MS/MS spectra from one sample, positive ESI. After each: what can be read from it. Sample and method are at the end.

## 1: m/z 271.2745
[79.0519, 10]
[80.0488, 5] C5H6N+
[81.0699, 7] C6H9+
[83.0608, 4]
[85.1009, 14] C6H13+
[88.0747, 4]
[89.1066, 5] C4H13N2+
[93.0694, 8] C7H9+
[95.0507, 6]
[95.0844, 9] C7H11+
[102.0911, 4]
[103.0529, 5]
[106.0635, 4]
[109.0645, 5] C7H9O+
[110.1050, 5]
[119.0456, 4]
[128.0610, 8]
[137.0361, 4]
[142.0728, 5]
[183.1741, 12] C12H23O+ (loss of C4H12N2)
[185.0927, 5]
[196.2075, 6] C13H26N+ (loss of C3H9NO)
[209.1516, 5]
[225.1637, 5]
[240.2339, 100] C15H30NO+ (loss of CH5N)
[241.2358, 38]
[254.2513, 10]
[271.2765, 8] precursor
Annotation: Ion C16H35N2O+, likely [M+H]+ of C16H34N2O; structure open. Retention 2.9 min.

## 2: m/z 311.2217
[79.0535, 31] C6H7+
[81.0709, 47] C6H9+
[92.0602, 21]
[93.0695, 21] C7H9+
[95.0509, 8]
[95.0835, 22]
[105.0716, 21]
[107.0492, 20] C7H7O+
[108.0473, 17]
[110.0616, 8]
[117.0661, 13]
[121.0720, 7]
[125.0615, 11]
[143.0856, 11] C11H11+
[156.0797, 21]
[161.1278, 9]
[172.9615, 9]
[175.1082, 10]
[184.0713, 21]
[211.1311, 9] C12H19O3+
[218.0307, 8]
[228.9457, 9]
[230.1127, 7]
[245.1063, 11]
[256.9593, 8]
[275.2029, 11]
[293.2094, 100] C18H29O3+ (loss of H2O)
[294.2164, 9]
Annotation: The ion is C18H31O4+. Retention 3.4 min.

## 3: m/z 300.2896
[79.0536, 23] C6H7+
[81.0715, 18]
[82.0659, 7] C5H8N+
[83.0839, 12]
[93.0730, 9]
[95.0513, 21]
[95.0852, 8] C7H11+
[105.0730, 10]
[113.0602, 11] C6H9O2+
[114.0669, 9]
[116.0648, 8]
[127.0757, 8] C7H11O2+
[136.0587, 9]
[146.1078, 8]
[146.9878, 12]
[147.0795, 8]
[157.1015, 9]
[160.1168, 9]
[185.0930, 10]
[195.0939, 8]
[215.0168, 8]
[225.9387, 8]
[229.0499, 10]
[240.2333, 100] C15H30NO+ (loss of C3H8O)
[252.2677, 20] C17H34N+ (loss of CH4O2)
[264.2643, 12]
[282.2726, 14]
[283.2812, 15]
Annotation: The ion is C18H38NO2+. Retention 3.2 min.

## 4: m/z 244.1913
[79.0536, 17] C6H7+
[81.0664, 14]
[83.0495, 10] C5H7O+
[83.0862, 80] C6H11+
[85.0274, 12] C4H5O2+
[86.0612, 10] C4H8NO+
[93.0682, 19]
[95.0856, 51] C7H11+
[96.0782, 15]
[97.0976, 10]
[109.1030, 13]
[111.0807, 14] C7H11O+
[114.0904, 11] C6H12NO+
[121.1007, 18] C9H13+
[124.1080, 10]
[125.0978, 13]
[131.0852, 17] C10H11+
[135.1166, 13] C10H15+
[138.1302, 18]
[156.1778, 11]
[163.1483, 28] C12H19+ (loss of CH7NO3)
[169.1074, 11]
[173.1316, 13] C13H17+ (loss of H9NO3)
[180.1766, 29]
[181.1623, 29]
[182.1649, 10]
[190.1622, 10]
[226.1807, 100] C13H24NO2+ (loss of H2O)
Annotation: Ion C13H26NO3+, likely [M+H]+ of C13H25NO3; structure open. Class: Fatty Acyls. Retention 2.9 min.
Structure candidates for C13H25NO3 [M+H]+, most likely first: 13-amino-13-oxotridecanoic acid, NC(=O)CCCCCCCCCCCC(=O)O (in silico): 0.20; something else: 0.80

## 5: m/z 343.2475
[79.0540, 74] C6H7+
[81.0336, 40] C5H5O+
[81.0696, 100] C6H9+
[83.0486, 57] C5H7O+
[83.0860, 27] C6H11+
[85.0309, 13]
[91.0545, 35] C7H7+
[93.0695, 28] C7H9+
[95.0486, 41] C6H7O+
[95.0851, 37] C7H11+
[97.0602, 14]
[97.1001, 28] C7H13+
[105.0704, 37] C8H9+
[109.1012, 52] C8H13+
[117.0683, 13]
[119.0884, 14]
[129.0683, 14]
[131.0894, 18]
[135.0799, 15] C9H11O+
[139.1107, 15] C9H15O+
[155.1081, 28]
[157.1027, 13]
[193.1226, 30]
[211.1319, 26] C12H19O3+
[275.2085, 28]
[293.2125, 76] C18H29O3+ (loss of CH6O2)
[294.2179, 31]
[325.2379, 35] C19H33O4+ (loss of H2O)
Annotation: Ion C19H35O5+, likely [M+H]+ of C19H34O5; structure open. Retention 3.2 min.

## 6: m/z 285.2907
[79.0544, 4]
[80.0469, 2]
[81.0713, 7] C6H9+
[83.0764, 2]
[85.1008, 9] C6H13+
[86.0967, 8] C5H12N+
[87.1003, 2]
[91.0546, 5] C7H7+
[95.0851, 9] C7H11+
[130.0728, 3]
[135.0808, 3]
[143.0852, 2]
[183.1762, 3]
[240.2328, 100] C15H30NO+ (loss of C2H7N)
[241.2364, 15]
[242.2286, 2]
[254.2507, 2]
[259.0647, 3]
[285.2891, 28] precursor
Annotation: Ion C17H37N2O+, likely [M+H]+ of C17H36N2O; structure open. Retention 3.0 min.
Structure candidates for C17H36N2O [M+H]+, most likely first: N-[3-(Dimethylamino)propyl]dodecanamide, CCCCCCCCCCCC(=O)NCCCN(C)C: 0.35; N-[2-(dimethylamino)ethyl]tridecanamide, CCCCCCCCCCCCC(=O)NCCN(C)C: 0.06; something else: 0.59

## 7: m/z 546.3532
[83.0857, 2]
[86.0965, 94] C5H12N+
[87.1015, 4]
[91.0542, 3]
[93.0706, 4]
[97.1015, 2]
[98.9823, 4]
[104.1069, 84] C5H14NO+
[105.1061, 3]
[119.0878, 2]
[124.9996, 45]
[146.9827, 9] C2H5NaO4P+
[163.0187, 2]
[165.0922, 2]
[184.0730, 100]
[198.9661, 3]
[247.2048, 3]
[341.3045, 13] C21H41O3+
[444.2469, 2]
[486.2635, 3]
[487.2799, 70] C23H45NaO7P+ (loss of C3H9N)
[488.2852, 17]
[532.3703, 3]
[544.3376, 2]
[546.3513, 19] precursor
Annotation: The ion is C26H54NNaO7P+. Class: Glycerophospholipids. Retention 3.7 min.

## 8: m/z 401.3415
[79.0549, 29] C6H7+
[81.0690, 96] C6H9+
[91.0549, 37] C7H7+
[93.0711, 17] C7H9+
[95.0490, 9] C6H7O+
[95.0849, 78] C7H11+
[96.0926, 9]
[97.0644, 14] C6H9O+
[105.0699, 25] C8H9+
[107.0454, 10]
[107.0846, 23] C8H11+
[109.1013, 32] C8H13+
[119.0860, 13] C9H11+
[121.1016, 9] C9H13+
[131.0854, 22] C10H11+
[133.1033, 13]
[135.0820, 11]
[135.1176, 15] C10H15+
[138.8406, 8]
[145.1010, 15] C11H13+
[157.0991, 15]
[159.1164, 20] C12H15+
[175.1120, 14] C12H15O+
[182.1055, 9]
[211.1448, 12]
[219.2199, 9]
[383.3333, 17] C27H43O+ (loss of H2O)
[401.3417, 100] precursor
Annotation: Ion C27H45O2+, likely [M+H]+ of C27H44O2; structure open. Class: Steroids and steroid derivatives. Retention 4.4 min.
Structure candidates for C27H44O2 [M+H]+, most likely first: alfacalcidol, C=C1C(=CC=C2CCCC3(C)C2CCC3C(C)CCCC(C)C)CC(O)CC1O: 0.41; 7-Oxocholesterol, CC(C)CCCC(C)C1CCC2C3C(=O)C=C4CC(O)CCC4(C)C3CCC12C: 0.11; CC(C)CCCC(C)C1CCC2C3CC(O)C4=CC(=O)CCC4(C)C3CCC12C: 0.09; C=C1CC(O)C(O)CC1=CC=C1CCCC2(C)C1CCC2C(C)CCCC(C)C: 0.05; Calcidiol, C=C1CCC(O)CC1=CC=C1CCCC2(C)C1CCC2C(C)CCCC(C)(C)O: 0.03; something else: 0.31

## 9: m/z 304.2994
[91.0543, 100] C7H7+
[92.0579, 7]
[123.0547, 3]
[212.2372, 18] C14H30N+ (loss of C7H8)
[213.2425, 3]
[304.2991, 23] precursor
Annotation: Benzododecinium, CCCCCCCCCCCC[N+](C)(C)Cc1ccccc1 or a close isomer (C21H38N, [M]+). Retention 3.3 min.
Structure candidates for C21H38N [M]+, most likely first: Benzododecinium, CCCCCCCCCCCC[N+](C)(C)Cc1ccccc1: 0.95; something else: 0.05

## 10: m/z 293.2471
[79.0548, 21] C6H7+
[81.0701, 100] C6H9+
[82.0706, 4]
[83.0476, 5]
[83.0867, 5] C6H11+
[86.0982, 6]
[91.0533, 18] C7H7+
[93.0708, 27] C7H9+
[95.0516, 9]
[95.0857, 77] C7H11+
[105.0415, 16]
[107.0870, 10]
[109.0990, 20]
[117.0702, 8] C9H9+
[119.0845, 13] C9H11+
[120.0639, 5]
[121.0619, 8]
[121.0987, 14]
[133.1026, 10]
[135.0798, 7] C9H11O+
[135.1180, 9] C10H15+
[158.0728, 5]
[165.1248, 5]
[174.9857, 5]
[232.0960, 4]
[235.1732, 5]
[238.1104, 5]
[262.2257, 5]
Annotation: The ion is C19H33O2+. Retention 3.9 min.

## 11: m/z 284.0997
[83.0261, 3]
[84.0450, 21]
[86.0962, 2]
[105.9953, 3]
[108.0163, 4]
[109.0490, 3] C3H9O4+
[110.0351, 7] C4H4N3O+
[121.9889, 2]
[123.0566, 2]
[128.0464, 7] C4H6N3O2+
[130.0533, 6]
[134.0441, 2] C4H8NO4+
[135.0303, 25] C5H3N4O+
[137.0440, 9]
[141.0372, 2]
[152.0563, 100] C5H6N5O+
[153.0410, 26] C5H5N4O2+
[170.9152, 2]
[174.9904, 2]
[240.2701, 2]
[241.0500, 2]
Annotation: Level 3: C10H13N5O5 | [M+H]+ | Guanosine or isomer | Nc1nc2c(ncn2C2OC(CO)C(O)C2O)c(=O)[nH]1. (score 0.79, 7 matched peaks). Retention 0.6 min.

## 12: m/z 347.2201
[77.0369, 13]
[79.0527, 50]
[80.0599, 14]
[81.0198, 18]
[81.0700, 24] C6H9+
[83.0470, 25] C3H8NaO+
[85.0641, 16] C5H9O+
[95.0501, 22] C6H7O+
[105.0415, 20]
[105.0689, 25] C8H9+
[107.0855, 16] C8H11+
[121.1039, 15]
[123.0596, 14]
[125.0959, 15] C8H13O+
[129.0693, 36] C10H9+
[131.0832, 32]
[140.9812, 13]
[142.0771, 17]
[145.1020, 21] C11H13+
[155.0557, 15]
[163.1453, 17]
[167.1463, 15]
[168.0605, 16]
[177.0887, 20] C9H14NaO2+
[233.1593, 13]
[251.1741, 16]
[255.1720, 33] C16H24NaO+ (loss of C3H8O3)
[347.2193, 100]
Annotation: The ion is C19H32NaO4+. This ion alone may not settle the call. Retention 3.8 min.

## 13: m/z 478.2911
[80.0524, 11]
[81.0691, 71] C6H9+
[83.0828, 10]
[86.0971, 63] C5H12N+
[91.0541, 21] C7H7+
[93.0702, 14] C7H9+
[95.0873, 25]
[98.0585, 12]
[98.9837, 34] H4O4P+
[104.1075, 41] C5H14NO+
[105.0692, 11] C8H9+
[109.1011, 11] C8H13+
[121.1005, 15] C9H13+
[123.0547, 9]
[124.9998, 51] C2H6O4P+
[133.1010, 10] C10H13+
[170.7905, 9]
[173.0224, 16]
[184.0742, 79]
[257.1063, 8]
[263.2417, 10]
[306.2778, 22] C20H36NO+
[337.2739, 100] C21H37O3+
[338.2803, 8] C17H41NO3P+
[375.1740, 9]
[436.3846, 8]
[460.2766, 7]
[478.2910, 30] precursor
Annotation: The ion is C23H45NO7P+. Class: Glycerophospholipids. Retention 3.4 min.

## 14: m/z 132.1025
[86.0973, 100] C5H12N+ (loss of CH2O2)
[88.0029, 18]
[114.0367, 12]
Annotation: Ion C6H14NO2+, likely [M+H]+ of C6H13NO2; structure open. Class: Carboxylic acids and derivatives. Retention 4.9 min.
Structure candidates for C6H13NO2 [M+H]+, most likely first: Isoleucine, CCC(C)C(N)C(=O)O: 0.27; Leucine, CC(C)CC(N)C(=O)O: 0.05; something else: 0.68

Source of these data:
Source: Mus musculus
Instrument: maXis
Run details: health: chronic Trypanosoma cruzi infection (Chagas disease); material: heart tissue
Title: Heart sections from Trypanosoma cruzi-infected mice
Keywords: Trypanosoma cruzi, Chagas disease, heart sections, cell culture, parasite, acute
